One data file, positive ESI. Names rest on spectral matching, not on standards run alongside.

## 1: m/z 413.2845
- Major: 395.2752 [C19H35N6O3+], 413.2824 [precursor]
- Moderate: 353.2535 [C18H33N4O3+], 396.2792, 354.2557
- Minor: 255.1725, 223.1589, 198.1647
Result: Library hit: Leupeptin analogue LVR (or VLR); C19H36N6O4; [M+H]+; CC(=O)NC(CC(C)C)C(=O)NC(C(=O)NC(C=O)CCCN=C(N)N)C(C)C. Isomers are not excluded. It comes off at 1.2 min.

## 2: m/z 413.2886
- Major: 395.2749 [C19H35N6O3+], 413.2839 [precursor]
- Moderate: 353.2525 [C18H33N4O3+], 396.2759
- Minor: 255.1726, 354.2555
Result: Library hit: Leupeptin analogue LVR (or VLR); C19H36N6O4; [M+H]+; CC(C)C(NC(=O)C(CC(C)C)NC(C)=O)C(=O)NC(C=O)CCCN=C(N)N. Regioisomers cannot be ruled out by MS2. It comes off at 1.3 min.

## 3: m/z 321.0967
- Major: 259.0974 [C15H15O4+], 321.0965 [precursor]
- Moderate: 260.1024
- Minor: 303.0892 [C16H15O6+], 245.0511, 294.0742
Result: Formula C16H16O7 ([M+H]+), rings plus double bonds: 9. No structure assigned. It comes off at 1.6 min.

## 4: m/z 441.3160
- Major: 423.3091 [C21H39N6O3+], 441.3183 [precursor], 424.3089
- Moderate: 381.2879 [C20H37N4O3+]
- Minor: 382.2910, 283.2052, 212.1782, 425.3112, 237.1750
Result: Neutral formula C21H40N6O4 ([M+H]+); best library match Leupeptin Pr-LL, SMILES CCC(=O)NC(CC(C)C)C(=O)NC(CC(C)C)C(=O)NC(C=O)CCCN=C(N)N. No standard was run, so an isomer is possible. It comes off at 2.1 min.

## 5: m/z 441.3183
- Major: 423.3082 [C21H39N6O3+], 441.3187 [precursor]
- Moderate: 424.3112, 381.2859 [C20H37N4O3+]
- Minor: 382.2899, 212.1806, 425.3130
Result: Putatively Leupeptin Pr-LL (C21H40N6O4, [M+H]+): CCC(=O)NC(CC(C)C)C(=O)NC(CC(C)C)C(=O)NC(C=O)CCCN=C(N)N Isomers are not excluded. It comes off at 2.2 min.

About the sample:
The study covers: Streptomyces cattleya RLe1, Streptomyces mobaraensis RLe3, Streptomyces albospinus RLe7, Streptomyces lividans RLe9
Mass spectrometer: micrOTOF-Q II
Run details: medium: solid medium; time: 96 hours
Data set: Lychnophora ericoides Endophytes Coculture 02
